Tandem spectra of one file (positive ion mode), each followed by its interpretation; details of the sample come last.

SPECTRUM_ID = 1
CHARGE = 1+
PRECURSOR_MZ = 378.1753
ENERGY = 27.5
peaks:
m/z: 163.0751 Int.: 100 = C10H11O2+
m/z: 181.0856 Int.: 73 = C10H13O3+
m/z: 107.0858 Int.: 40 = C8H11+
m/z: 135.0802 Int.: 40 = C9H11O+
m/z: 199.0963 Int.: 24 = C10H15O4+
m/z: 85.0290 Int.: 10 = C4H5O2+
m/z: 79.0547 Int.: 8 = C6H7+
m/z: 69.0341 Int.: 6 = C4H5O+
m/z: 91.0546 Int.: 6 = C7H7+
m/z: 117.0701 Int.: 4 = C9H9+
Assignment: Likely formula C16H24O9 ([M+NH4]+, ion C16H28NO9+). Class: Prenol lipids.

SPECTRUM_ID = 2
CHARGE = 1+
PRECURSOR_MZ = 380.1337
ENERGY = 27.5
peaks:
m/z: 130.0651 Int.: 100 = C9H8N+
Assignment: Composition C18H22NO8+; not identified further.

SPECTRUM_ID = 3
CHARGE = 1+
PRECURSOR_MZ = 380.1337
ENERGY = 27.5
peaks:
m/z: 137.0596 Int.: 100 = C8H9O2+
m/z: 183.0650 Int.: 45 = C9H11O4+
m/z: 345.0963 Int.: 38 = C18H17O7+ loss of H2O + NH3
m/z: 133.0282 Int.: 38 = C8H5O2+
m/z: 281.0802 Int.: 21 = C17H13O4+ loss of CH9NO4
m/z: 263.0701 Int.: 17 = C17H11O3+
m/z: 97.0288 Int.: 17 = C5H5O2+
m/z: 309.0754 Int.: 13 = C18H13O5+ loss of H9NO3
m/z: 81.0704 Int.: 10 = C6H9+
m/z: 123.0439 Int.: 9 = C7H7O2+
m/z: 327.0858 Int.: 9 = C18H15O6+ loss of 2 H2O + NH3
m/z: 253.0855 Int.: 8 = C16H13O3+
m/z: 157.0650 Int.: 8 = C11H9O+
m/z: 181.0648 Int.: 8 = C13H9O+
m/z: 79.0548 Int.: 7 = C6H7+
m/z: 235.0747 Int.: 7 = C16H11O2+
m/z: 211.0760 Int.: 7 = C14H11O2+
m/z: 239.0713 Int.: 6 = C15H11O3+
Assignment: Best ion formula, uncertain: C18H22NO8+.

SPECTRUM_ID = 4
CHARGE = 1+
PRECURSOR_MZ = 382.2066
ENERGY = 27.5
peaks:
m/z: 185.1171 Int.: 100 = C10H17O3+
m/z: 121.1013 Int.: 47 = C9H13+
m/z: 121.0284 Int.: 32 = C7H5O2+
m/z: 139.1116 Int.: 27 = C9H15O+
m/z: 167.1065 Int.: 25 = C10H15O2+
m/z: 71.0497 Int.: 16 = C4H7O+
m/z: 221.0799 Int.: 16
m/z: 219.0648 Int.: 14
m/z: 81.0705 Int.: 13 = C6H9+
m/z: 93.0703 Int.: 10 = C7H9+
m/z: 79.0549 Int.: 9 = C6H7+
m/z: 203.0698 Int.: 9 = C12H11O3+
m/z: 149.0960 Int.: 9 = C10H13O+
m/z: 111.0440 Int.: 8 = C6H7O2+
m/z: 157.1220 Int.: 8 = C9H17O2+
m/z: 85.0289 Int.: 8 = C4H5O2+
m/z: 123.1170 Int.: 7 = C9H15+
m/z: 107.0859 Int.: 7 = C8H11+
Assignment: Likely formula C16H28O9 ([M+NH4]+, ion C16H32NO9+).

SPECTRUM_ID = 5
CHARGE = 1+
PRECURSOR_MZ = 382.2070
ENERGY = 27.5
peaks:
m/z: 185.1172 Int.: 100 = C10H17O3+
m/z: 121.0286 Int.: 45 = C7H5O2+
m/z: 157.1223 Int.: 43 = C9H17O2+
m/z: 139.1118 Int.: 21 = C9H15O+
m/z: 93.0704 Int.: 11 = C7H9+
m/z: 69.0706 Int.: 9 = C5H9+
m/z: 121.1014 Int.: 8 = C9H13+
m/z: 83.0498 Int.: 6 = C5H7O+
m/z: 97.1018 Int.: 6 = C7H13+
m/z: 69.0341 Int.: 5 = C4H5O+
m/z: 87.0445 Int.: 5 = C4H7O2+
m/z: 85.0289 Int.: 5 = C4H5O2+
m/z: 79.0548 Int.: 5 = C6H7+
m/z: 81.0705 Int.: 5 = C6H9+
m/z: 95.0860 Int.: 4 = C7H11+
m/z: 71.0862 Int.: 4 = C5H11+
m/z: 97.0652 Int.: 4 = C6H9O+
Assignment: Likely formula C16H28O9 ([M+NH4]+, ion C16H32NO9+).

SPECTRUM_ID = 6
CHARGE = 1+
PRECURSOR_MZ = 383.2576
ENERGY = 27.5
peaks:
m/z: 93.0703 Int.: 100 = C7H9+
m/z: 221.1532 Int.: 83
m/z: 383.2576 Int.: 80 = C25H35O3+ (precursor)
m/z: 105.0701 Int.: 75 = C8H9+
m/z: 157.1011 Int.: 59 = C12H13+
m/z: 119.0856 Int.: 57 = C9H11+
m/z: 91.0546 Int.: 48 = C7H7+
m/z: 145.1011 Int.: 47 = C11H13+
m/z: 165.0907 Int.: 45
m/z: 95.0859 Int.: 43 = C7H11+
m/z: 151.0751 Int.: 43
m/z: 107.0858 Int.: 43 = C8H11+
m/z: 121.1013 Int.: 43 = C9H13+
m/z: 133.1009 Int.: 38 = C10H13+
m/z: 203.1426 Int.: 37 = C14H19O+
m/z: 81.0704 Int.: 36 = C6H9+
m/z: 109.0651 Int.: 34 = C7H9O+
m/z: 123.0806 Int.: 33 = C8H11O+
Assignment: Level 3: related to the [M+H-H2O]+ ion of 5-[2-(furan-3-yl)ethyl]-8-hydroxy-5,6,8a-trimethyl-3,4,4a,6,7,8-hexahydronaphthalene-1-carboxylic acid, CC1CC(O)C2(C)C(C(=O)O)=CCCC2C1(C)CCc1ccoc1, with +C5H8 (+68.0626 Da). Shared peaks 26, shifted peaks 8. Ion formula C25H35O3+. Treat the relationship as a lead only.

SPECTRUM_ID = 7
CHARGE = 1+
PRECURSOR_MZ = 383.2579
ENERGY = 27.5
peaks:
m/z: 221.1532 Int.: 100 = C14H21O2+
m/z: 93.0703 Int.: 73 = C7H9+
m/z: 105.0702 Int.: 57 = C8H9+
m/z: 383.2575 Int.: 54 = C25H35O3+ (precursor)
m/z: 119.0857 Int.: 38 = C9H11+
m/z: 91.0547 Int.: 35 = C7H7+
m/z: 121.1013 Int.: 32 = C9H13+
m/z: 151.0753 Int.: 31 = C9H11O2+
m/z: 165.0911 Int.: 31 = C10H13O2+
m/z: 107.0858 Int.: 31 = C8H11+
m/z: 203.1430 Int.: 28 = C14H19O+
m/z: 95.0859 Int.: 28 = C7H11+
m/z: 157.1010 Int.: 27 = C12H13+
m/z: 79.0547 Int.: 26 = C6H7+
m/z: 67.0550 Int.: 25 = C5H7+
m/z: 145.1012 Int.: 25 = C11H13+
m/z: 95.0494 Int.: 22 = C6H7O+
m/z: 81.0705 Int.: 22 = C6H9+
Assignment: Likely formula C25H34O3 ([M+H]+, ion C25H35O3+).
Possible structures for C25H34O3 [M+H]+ (probability): 25% 5,6-epoxy-3-hydroxy-5,6-dihydro-12'-apo-beta-caroten-12'-al, CC(C=O)=CC=CC=C(C)C=CC=C(C)C=CC12OC1(C)CC(O)CC2(C)C | 4% CC(C=O)=CC=CC=C(C)C=CC=C(C)C=C=C1C(C)(C)CC(O)CC1(C)O | 3% CC(C=CC=C(C)C=CC1=C(C)C(=O)C(O)CC1(C)C)=CC=CC=C(C)CO (in silico) | 68% something else

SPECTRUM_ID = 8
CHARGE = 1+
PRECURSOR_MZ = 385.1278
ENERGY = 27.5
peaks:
m/z: 385.1274 Int.: 100 = C21H21O7+ (precursor)
m/z: 307.0957 Int.: 26 = C19H15O4+ loss of C2H6O3
m/z: 235.0748 Int.: 8 = C16H11O2+
m/z: 265.0853 Int.: 6 = C17H13O3+
m/z: 323.0905 Int.: 6 = C19H15O5+ loss of C2H6O2
m/z: 279.1014 Int.: 6 = C18H15O3+
m/z: 325.1067 Int.: 5 = C19H17O5+ loss of C2H4O2
m/z: 251.0695 Int.: 5 = C16H11O3+
m/z: 281.0815 Int.: 5 = C17H13O4+
m/z: 253.0851 Int.: 5 = C16H13O3+
m/z: 219.0803 Int.: 5 = C16H11O+
m/z: 263.0704 Int.: 5 = C17H11O3+
m/z: 295.0953 Int.: 5
m/z: 264.0782 Int.: 4 = C17H12O3+•
m/z: 221.0599 Int.: 4 = C15H9O2+
m/z: 165.0696 Int.: 4 = C13H9+
m/z: 207.0802 Int.: 4 = C15H11O+
m/z: 249.0903 Int.: 4 = C17H13O2+
Assignment: Likely formula C21H20O7 ([M+H]+, ion C21H21O7+).
Possible structures for C21H20O7 [M+H]+ (probability): 11% COc1cc(-c2c3c(cc4c2OCO4)CC2COC(=O)C2C3)cc(OC)c1O | 11% COc1cc2c(c(OC)c1O)-c1cc3c(cc1CC1COC(=O)C1C2)OCO3 | 78% something else

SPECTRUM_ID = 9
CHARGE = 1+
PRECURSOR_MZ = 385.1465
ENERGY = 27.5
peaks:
m/z: 223.0937 Int.: 100 = C10H16NaO4+
m/z: 385.1455 Int.: 33 = C16H26NaO9+ (precursor)
Assignment: Likely formula C16H26O9 ([M+Na]+, ion C16H26NaO9+).

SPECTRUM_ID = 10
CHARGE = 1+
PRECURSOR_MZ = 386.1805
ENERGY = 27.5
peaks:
m/z: 189.0909 Int.: 100 = C12H13O2+
m/z: 85.0290 Int.: 23 = C4H5O2+
m/z: 161.0597 Int.: 22 = C10H9O2+
m/z: 160.0519 Int.: 19 = C10H8O2+•
m/z: 151.0631 Int.: 15 = C8H9NO2+•
m/z: 351.1440 Int.: 15 = C18H23O7+ loss of H2O + NH3
m/z: 225.1100 Int.: 14
m/z: 224.0974 Int.: 12
m/z: 73.0291 Int.: 11 = C3H5O2+
m/z: 97.0289 Int.: 11 = C5H5O2+
m/z: 223.0932 Int.: 9
m/z: 174.0672 Int.: 9
m/z: 145.0497 Int.: 9 = C6H9O4+
m/z: 69.0343 Int.: 7 = C4H5O+
m/z: 190.0945 Int.: 6
m/z: 147.0444 Int.: 6 = C9H7O2+
m/z: 57.0343 Int.: 5 = C3H5O+
m/z: 123.0442 Int.: 5 = C7H7O2+
Assignment: Likely formula C18H24O8 ([M+NH4]+, ion C18H28NO8+).

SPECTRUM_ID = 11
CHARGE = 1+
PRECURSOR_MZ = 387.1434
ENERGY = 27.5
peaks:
m/z: 181.0493 Int.: 100 = C9H9O4+
m/z: 137.0596 Int.: 42 = C8H9O2+
m/z: 191.0700 Int.: 37 = C11H11O3+
m/z: 151.0389 Int.: 27 = C8H7O3+
m/z: 86.0969 Int.: 21
m/z: 387.1433 Int.: 14 = C21H23O7+ (precursor)
m/z: 103.0545 Int.: 12 = C8H7+
m/z: 131.0491 Int.: 10 = C9H7O+
m/z: 163.0754 Int.: 10 = C10H11O2+
m/z: 167.0704 Int.: 8 = C9H11O3+
m/z: 65.0393 Int.: 8 = C5H5+
m/z: 171.0650 Int.: 7 = C8H11O4+
m/z: 148.0517 Int.: 6
m/z: 67.0550 Int.: 6 = C5H7+
m/z: 85.0289 Int.: 5 = C4H5O2+
m/z: 146.1169 Int.: 5
m/z: 153.0544 Int.: 5 = C8H9O3+
m/z: 115.0543 Int.: 5 = C9H7+
Assignment: Formula only (level 4): C21H22O7, [M+H]+.

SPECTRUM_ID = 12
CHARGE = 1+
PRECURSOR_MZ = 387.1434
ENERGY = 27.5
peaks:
m/z: 137.0596 Int.: 100 = C8H9O2+
m/z: 191.0700 Int.: 50 = C11H11O3+
m/z: 151.0389 Int.: 38 = C8H7O3+
m/z: 181.0493 Int.: 27 = C9H9O4+
m/z: 387.1430 Int.: 24 = C21H23O7+ (precursor)
m/z: 103.0546 Int.: 18 = C8H7+
m/z: 163.0752 Int.: 16 = C10H11O2+
m/z: 131.0492 Int.: 13 = C9H7O+
m/z: 167.0703 Int.: 13 = C9H11O3+
m/z: 357.1324 Int.: 10 = C20H21O6+ loss of CH2O
m/z: 148.0516 Int.: 10
m/z: 122.0363 Int.: 9
Assignment: Composition C21H23O7+; not identified further.

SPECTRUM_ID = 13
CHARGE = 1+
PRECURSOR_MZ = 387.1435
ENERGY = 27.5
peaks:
m/z: 137.0597 Int.: 100 = C8H9O2+
m/z: 191.0701 Int.: 47 = C11H11O3+
m/z: 151.0390 Int.: 36 = C8H7O3+
m/z: 181.0495 Int.: 27 = C9H9O4+
m/z: 387.1432 Int.: 19 = C21H23O7+ (precursor)
m/z: 163.0753 Int.: 15 = C10H11O2+
m/z: 103.0546 Int.: 15 = C8H7+
m/z: 131.0493 Int.: 14 = C9H7O+
m/z: 167.0701 Int.: 14 = C9H11O3+
m/z: 357.1326 Int.: 9 = C20H21O6+ loss of CH2O
m/z: 148.0518 Int.: 9
m/z: 122.0363 Int.: 8
m/z: 94.0419 Int.: 4
m/z: 115.0546 Int.: 4 = C9H7+
m/z: 173.0600 Int.: 4 = C11H9O2+
Assignment: Composition C21H23O7+; not identified further.

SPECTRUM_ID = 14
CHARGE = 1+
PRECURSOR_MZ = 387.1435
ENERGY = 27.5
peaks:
m/z: 137.0596 Int.: 100 = C8H9O2+
m/z: 191.0700 Int.: 41 = C11H11O3+
m/z: 151.0389 Int.: 29 = C8H7O3+
m/z: 181.0493 Int.: 25 = C9H9O4+
m/z: 387.1423 Int.: 22 = C21H23O7+ (precursor)
m/z: 163.0754 Int.: 12 = C10H11O2+
m/z: 103.0545 Int.: 12 = C8H7+
m/z: 167.0702 Int.: 11 = C9H11O3+
m/z: 131.0490 Int.: 11 = C9H7O+
m/z: 357.1329 Int.: 10 = C20H21O6+ loss of CH2O
m/z: 122.0362 Int.: 8
m/z: 148.0516 Int.: 7
m/z: 173.0592 Int.: 4 = C11H9O2+
Assignment: Composition C21H23O7+; not identified further.

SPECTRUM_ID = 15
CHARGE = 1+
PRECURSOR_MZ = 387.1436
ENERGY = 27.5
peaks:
m/z: 357.1327 Int.: 100 = C20H21O6+ loss of CH2O
m/z: 325.1065 Int.: 75 = C19H17O5+ loss of C2H6O2
m/z: 153.0545 Int.: 53 = C8H9O3+
m/z: 181.0497 Int.: 43 = C9H9O4+
m/z: 137.0596 Int.: 43 = C8H9O2+
m/z: 121.0285 Int.: 34 = C7H5O2+
m/z: 329.1388 Int.: 34 = C19H21O5+ loss of C2H2O2
m/z: 253.0854 Int.: 33 = C16H13O3+
m/z: 65.0393 Int.: 28 = C5H5+
m/z: 111.0444 Int.: 24 = C6H7O2+
m/z: 297.1111 Int.: 19 = C18H17O4+ loss of C3H6O3
m/z: 125.0598 Int.: 17 = C7H9O2+
m/z: 159.0805 Int.: 17 = C11H11O+
m/z: 110.0363 Int.: 16 = C6H6O2+•
m/z: 217.0855 Int.: 15 = C13H13O3+
m/z: 236.0821 Int.: 13
m/z: 239.0691 Int.: 13
m/z: 187.0750 Int.: 13 = C12H11O2+
Assignment: Composition C21H23O7+; not identified further.

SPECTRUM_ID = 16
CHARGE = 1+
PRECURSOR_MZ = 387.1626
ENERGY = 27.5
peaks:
m/z: 387.1620 Int.: 100 = C16H28NaO9+ (precursor)
m/z: 225.1094 Int.: 93 = C10H18NaO4+
m/z: 207.1004 Int.: 6 = C10H16NaO3+
m/z: 189.1273 Int.: 5 = C13H17O+
m/z: 85.0289 Int.: 5 = C4H5O2+
m/z: 207.1375 Int.: 5 = C13H19O2+
m/z: 123.0441 Int.: 5 = C7H7O2+
m/z: 161.1325 Int.: 5 = C12H17+
Assignment: Likely formula C16H28O9 ([M+Na]+, ion C16H28NaO9+).

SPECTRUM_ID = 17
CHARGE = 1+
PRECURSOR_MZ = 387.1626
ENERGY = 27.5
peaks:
m/z: 387.1620 Int.: 100 = C16H28NaO9+ (precursor)
m/z: 225.1094 Int.: 93 = C10H18NaO4+
m/z: 207.1004 Int.: 6 = C10H16NaO3+
m/z: 189.1273 Int.: 5 = C13H17O+
m/z: 85.0289 Int.: 5 = C4H5O2+
m/z: 207.1375 Int.: 5 = C13H19O2+
m/z: 123.0441 Int.: 5 = C7H7O2+
m/z: 161.1325 Int.: 5 = C12H17+
Assignment: Likely formula C16H28O9 ([M+Na]+, ion C16H28NaO9+).

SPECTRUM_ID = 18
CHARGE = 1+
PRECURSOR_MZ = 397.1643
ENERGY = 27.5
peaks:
m/z: 137.0596 Int.: 100 = C8H9O2+
m/z: 397.1638 Int.: 97 = C23H25O6+ (precursor)
m/z: 273.1119 Int.: 92 = C16H17O4+
m/z: 213.0907 Int.: 26 = C14H13O2+
m/z: 243.1013 Int.: 24 = C15H15O3+
m/z: 198.0671 Int.: 18 = C13H10O2+•
m/z: 354.1454 Int.: 16 = C21H22O5+•
m/z: 225.0905 Int.: 16 = C15H13O2+
m/z: 161.0595 Int.: 15 = C10H9O2+
m/z: 185.0959 Int.: 12 = C13H13O+
m/z: 197.0961 Int.: 12 = C14H13O+
m/z: 199.0751 Int.: 12 = C13H11O2+
m/z: 379.1533 Int.: 12 = C23H23O5+ loss of H2O
m/z: 91.0546 Int.: 10 = C7H7+
m/z: 151.0751 Int.: 10 = C9H11O2+
m/z: 307.0964 Int.: 10 = C19H15O4+ loss of C4H10O2
m/z: 349.1424 Int.: 10 = C22H21O4+ loss of CH4O2
m/z: 187.0751 Int.: 9 = C12H11O2+
Assignment: Composition C23H25O6+; not identified further.

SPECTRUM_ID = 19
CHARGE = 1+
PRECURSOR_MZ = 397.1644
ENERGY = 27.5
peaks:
m/z: 137.0596 Int.: 100 = C8H9O2+
m/z: 397.1638 Int.: 88 = C23H25O6+ (precursor)
m/z: 273.1121 Int.: 88 = C16H17O4+
m/z: 213.0907 Int.: 27 = C14H13O2+
m/z: 198.0674 Int.: 22 = C13H10O2+•
m/z: 243.1013 Int.: 22 = C15H15O3+
m/z: 161.0598 Int.: 17 = C10H9O2+
m/z: 225.0906 Int.: 15 = C15H13O2+
m/z: 354.1461 Int.: 14 = C21H22O5+•
m/z: 91.0547 Int.: 14 = C7H7+
m/z: 185.0959 Int.: 14 = C13H13O+
m/z: 151.0753 Int.: 12 = C9H11O2+
m/z: 199.0747 Int.: 12 = C13H11O2+
m/z: 197.0958 Int.: 10 = C14H13O+
m/z: 379.1539 Int.: 10 = C23H23O5+ loss of H2O
m/z: 182.0724 Int.: 9
m/z: 215.1053 Int.: 9
m/z: 307.0962 Int.: 9 = C19H15O4+ loss of C4H10O2
Assignment: Composition C23H25O6+; not identified further.

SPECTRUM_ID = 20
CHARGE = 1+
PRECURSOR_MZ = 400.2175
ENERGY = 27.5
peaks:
m/z: 85.0289 Int.: 100 = C4H5O2+
m/z: 73.0291 Int.: 80 = C3H5O2+
m/z: 145.0493 Int.: 64 = C6H9O4+
m/z: 97.0288 Int.: 52 = C5H5O2+
m/z: 133.0495 Int.: 38 = C5H9O4+
m/z: 163.0600 Int.: 31 = C6H11O5+
m/z: 69.0342 Int.: 31 = C4H5O+
m/z: 127.0389 Int.: 28 = C6H7O3+
m/z: 115.0391 Int.: 26 = C5H7O3+
m/z: 61.0292 Int.: 17 = C2H5O2+
m/z: 57.0343 Int.: 15 = C3H5O+
m/z: 109.0284 Int.: 9 = C6H5O2+
m/z: 259.0811 Int.: 8
m/z: 55.0187 Int.: 7 = C3H3O+
m/z: 241.0694 Int.: 7
m/z: 223.0605 Int.: 6
m/z: 91.0394 Int.: 6 = C3H7O3+
m/z: 81.0343 Int.: 6 = C5H5O+
Assignment: Likely formula C16H30O10 ([M+NH4]+, ion C16H34NO10+). Class: Fatty Acyls.
Possible structures for C16H30O10 [M+NH4]+ (probability): 10% CC(C)CCOC1OC(COC2OCC(O)C(O)C2O)C(O)C(O)C1O | 8% CCCCCOC1OC(COC2OCC(O)C(O)C2O)C(O)C(O)C1O (in silico) | 82% something else

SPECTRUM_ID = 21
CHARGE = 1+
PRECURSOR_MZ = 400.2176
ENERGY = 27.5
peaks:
m/z: 85.0290 Int.: 100 = C4H5O2+
m/z: 73.0291 Int.: 67 = C3H5O2+
m/z: 97.0288 Int.: 62 = C5H5O2+
m/z: 145.0492 Int.: 51 = C6H9O4+
m/z: 133.0495 Int.: 36 = C5H9O4+
m/z: 152.0707 Int.: 36 = C8H10NO2+
m/z: 165.0547 Int.: 34 = C9H9O3+
m/z: 69.0342 Int.: 32 = C4H5O+
m/z: 127.0390 Int.: 30 = C6H7O3+
m/z: 115.0392 Int.: 25 = C5H7O3+
m/z: 163.0600 Int.: 24 = C6H11O5+
m/z: 132.0446 Int.: 21
m/z: 123.0442 Int.: 20 = C7H7O2+
m/z: 57.0344 Int.: 17 = C3H5O+
m/z: 157.0643 Int.: 16 = C11H9O+
m/z: 61.0293 Int.: 15 = C2H5O2+
m/z: 129.0698 Int.: 15 = C10H9+
m/z: 107.0492 Int.: 15 = C7H7O+
Assignment: Composition C16H34NO10+; not identified further.

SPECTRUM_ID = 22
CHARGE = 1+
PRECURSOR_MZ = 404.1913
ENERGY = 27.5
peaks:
m/z: 161.0960 Int.: 100 = C11H13O+
m/z: 225.1118 Int.: 95 = C12H17O4+
m/z: 133.1011 Int.: 83 = C10H13+
m/z: 105.0702 Int.: 65 = C8H9+
m/z: 179.1064 Int.: 47 = C11H15O2+
m/z: 137.0596 Int.: 47 = C8H9O2+
m/z: 189.0909 Int.: 45 = C12H13O2+
m/z: 99.0445 Int.: 45 = C5H7O2+
m/z: 93.0703 Int.: 42 = C7H9+
m/z: 81.0704 Int.: 37 = C6H9+
m/z: 91.0547 Int.: 29 = C7H7+
m/z: 207.1012 Int.: 27 = C12H15O3+
m/z: 111.0808 Int.: 23 = C7H11O+
m/z: 97.0289 Int.: 23 = C5H5O2+
m/z: 85.0289 Int.: 22 = C4H5O2+
m/z: 107.0858 Int.: 21 = C8H11+
m/z: 151.0755 Int.: 18 = C9H11O2+
m/z: 163.1116 Int.: 17 = C11H15O+
Assignment: Likely formula C18H26O9 ([M+NH4]+, ion C18H30NO9+).

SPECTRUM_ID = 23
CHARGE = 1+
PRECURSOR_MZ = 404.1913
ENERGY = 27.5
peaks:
m/z: 207.1013 Int.: 100 = C12H15O3+
m/z: 207.0652 Int.: 92 = C11H11O4+
m/z: 189.0907 Int.: 37 = C12H13O2+
m/z: 225.0752 Int.: 35 = C11H13O5+
m/z: 175.0390 Int.: 27 = C10H7O3+
m/z: 147.0440 Int.: 26 = C9H7O2+
m/z: 119.0494 Int.: 20 = C8H7O+
m/z: 91.0546 Int.: 15 = C7H7+
m/z: 160.0519 Int.: 12 = C10H8O2+•
m/z: 192.0417 Int.: 12 = C10H8O4+•
m/z: 123.0443 Int.: 11 = C7H7O2+
m/z: 161.0961 Int.: 11 = C11H13O+
m/z: 174.0675 Int.: 9
m/z: 137.0593 Int.: 8 = C8H9O2+
m/z: 161.0596 Int.: 8 = C10H9O2+
m/z: 85.0292 Int.: 8 = C4H5O2+
m/z: 149.0589 Int.: 5 = C9H9O2+
m/z: 143.0855 Int.: 4 = C11H11+
Assignment: Likely formula C18H26O9 ([M+NH4]+, ion C18H30NO9+).

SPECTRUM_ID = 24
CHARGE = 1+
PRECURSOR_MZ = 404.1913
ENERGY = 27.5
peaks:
m/z: 207.1013 Int.: 100 = C12H15O3+
m/z: 207.0652 Int.: 92 = C11H11O4+
m/z: 189.0907 Int.: 37 = C12H13O2+
m/z: 225.0752 Int.: 35 = C11H13O5+
m/z: 175.0390 Int.: 27 = C10H7O3+
m/z: 147.0440 Int.: 26 = C9H7O2+
m/z: 119.0494 Int.: 20 = C8H7O+
m/z: 91.0546 Int.: 15 = C7H7+
m/z: 160.0519 Int.: 12 = C10H8O2+•
m/z: 192.0417 Int.: 12 = C10H8O4+•
m/z: 123.0443 Int.: 11 = C7H7O2+
m/z: 161.0961 Int.: 11 = C11H13O+
m/z: 174.0675 Int.: 9
m/z: 137.0593 Int.: 8 = C8H9O2+
m/z: 161.0596 Int.: 8 = C10H9O2+
m/z: 85.0292 Int.: 8 = C4H5O2+
m/z: 149.0589 Int.: 5 = C9H9O2+
m/z: 143.0855 Int.: 4 = C11H11+
Assignment: Likely formula C18H26O9 ([M+NH4]+, ion C18H30NO9+).

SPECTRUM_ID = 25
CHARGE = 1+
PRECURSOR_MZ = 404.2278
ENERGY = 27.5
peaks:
m/z: 123.0806 Int.: 100 = C8H11O+
m/z: 137.0596 Int.: 56 = C8H9O2+
m/z: 181.1221 Int.: 9 = C11H17O2+
m/z: 181.0494 Int.: 9 = C9H9O4+
m/z: 225.1486 Int.: 9 = C13H21O3+
m/z: 387.1436 Int.: 7
m/z: 251.0904 Int.: 5
m/z: 233.0809 Int.: 4
Assignment: Likely formula C19H30O8 ([M+NH4]+, ion C19H34NO8+).

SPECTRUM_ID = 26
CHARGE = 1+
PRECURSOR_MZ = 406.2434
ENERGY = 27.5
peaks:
m/z: 227.1640 Int.: 100 = C13H23O3+
m/z: 121.1013 Int.: 71 = C9H13+
m/z: 191.1427 Int.: 50 = C13H19O+
m/z: 209.1536 Int.: 22 = C13H21O2+
m/z: 173.1317 Int.: 19
m/z: 133.1015 Int.: 18 = C10H13+
m/z: 107.0860 Int.: 17 = C8H11+
m/z: 151.1114 Int.: 16 = C10H15O+
m/z: 109.1012 Int.: 15 = C8H13+
m/z: 85.0289 Int.: 12 = C4H5O2+
m/z: 147.1170 Int.: 12 = C11H15+
m/z: 93.0703 Int.: 12 = C7H9+
m/z: 81.0706 Int.: 11 = C6H9+
m/z: 105.0703 Int.: 10 = C8H9+
m/z: 131.0857 Int.: 10 = C10H11+
m/z: 95.0861 Int.: 10 = C7H11+
m/z: 79.0548 Int.: 10 = C6H7+
m/z: 119.0860 Int.: 9 = C9H11+
Assignment: Composition C19H36NO8+; not identified further.

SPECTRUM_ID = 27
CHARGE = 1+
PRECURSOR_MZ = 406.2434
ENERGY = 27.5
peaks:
m/z: 133.1011 Int.: 100 = C10H13+
m/z: 191.1429 Int.: 49 = C13H19O+
m/z: 173.1324 Int.: 30 = C13H17+
m/z: 209.1536 Int.: 25 = C13H21O2+
m/z: 151.1117 Int.: 19 = C10H15O+
m/z: 85.0290 Int.: 16 = C4H5O2+
m/z: 95.0857 Int.: 16 = C7H11+
m/z: 107.0860 Int.: 12 = C8H11+
m/z: 121.1013 Int.: 12 = C9H13+
m/z: 105.0703 Int.: 11 = C8H9+
m/z: 167.0705 Int.: 11 = C9H11O3+
m/z: 93.0706 Int.: 9 = C7H9+
m/z: 97.0653 Int.: 9 = C6H9O+
m/z: 147.1171 Int.: 8 = C11H15+
m/z: 91.0547 Int.: 8 = C7H7+
m/z: 137.0596 Int.: 8 = C8H9O2+
m/z: 163.1480 Int.: 8 = C12H19+
m/z: 151.0754 Int.: 8 = C9H11O2+
Assignment: Likely formula C19H32O8 ([M+NH4]+, ion C19H36NO8+). Class: Prenol lipids.
Possible structures for C19H32O8 [M+NH4]+ (probability): 6% CC(=O)CCC1=C(C)C(OC2OC(CO)C(O)C(O)C2O)C(O)CC1(C)C | 6% Icariside B8, CC(=O)CCC1=C(C)C(O)C(OC2OC(CO)C(O)C(O)C2O)CC1(C)C | 3% CC(=O)CCC1C(C)=CC(OC2OC(CO)C(O)C(O)C2O)C(O)C1(C)C | 85% something else

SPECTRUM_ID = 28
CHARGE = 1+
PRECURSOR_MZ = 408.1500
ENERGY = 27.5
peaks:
m/z: 115.0391 Int.: 100 = C5H7O3+
m/z: 97.0288 Int.: 16 = C5H5O2+
m/z: 69.0342 Int.: 11 = C4H5O+
m/z: 133.0495 Int.: 11 = C5H9O4+
m/z: 98.9757 Int.: 10
m/z: 259.0810 Int.: 6 = C11H15O7+
m/z: 85.0289 Int.: 5 = C4H5O2+
m/z: 277.0906 Int.: 5
m/z: 229.0704 Int.: 5 = C10H13O6+
m/z: 127.0391 Int.: 5 = C6H7O3+
m/z: 55.0187 Int.: 5 = C3H3O+
m/z: 87.0445 Int.: 5 = C4H7O2+
m/z: 109.0286 Int.: 4 = C6H5O2+
m/z: 311.0292 Int.: 4
Assignment: Likely formula C16H22O11 ([M+NH4]+, ion C16H26NO11+).

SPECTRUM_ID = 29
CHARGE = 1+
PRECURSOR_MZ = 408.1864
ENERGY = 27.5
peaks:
m/z: 167.0702 Int.: 100 = C9H11O3+
m/z: 115.0392 Int.: 62 = C5H7O3+
m/z: 211.0960 Int.: 16 = C11H15O4+
m/z: 97.0289 Int.: 14 = C5H5O2+
m/z: 69.0342 Int.: 9 = C4H5O+
m/z: 229.1058 Int.: 9
m/z: 229.0699 Int.: 7 = C10H13O6+
m/z: 85.0290 Int.: 7 = C4H5O2+
m/z: 127.0393 Int.: 6 = C6H7O3+
m/z: 133.0498 Int.: 6 = C5H9O4+
m/z: 86.0971 Int.: 5
m/z: 55.0187 Int.: 4 = C3H3O+
m/z: 259.0816 Int.: 4 = C11H15O7+
m/z: 277.0923 Int.: 4 = C11H17O8+
Assignment: Likely formula C17H26O10 ([M+NH4]+, ion C17H30NO10+).
Possible structures for C17H26O10 [M+NH4]+ (probability): 19% Todatriol glucoside, COc1cc(CC(O)COC2OC(CO)C(O)C(O)C2O)cc(O)c1OC | 10% COc1cc(CC(O)COC2OC(CO)C(O)C(O)C2O)cc(OC)c1O | 4% COc1c(O)ccc(CC(O)COC2OC(CO)C(O)C(O)C2O)c1OC | 67% something else

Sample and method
Organism listed for the study: Clematis chinensis
Mass spectrometer: Q Exactive
Title: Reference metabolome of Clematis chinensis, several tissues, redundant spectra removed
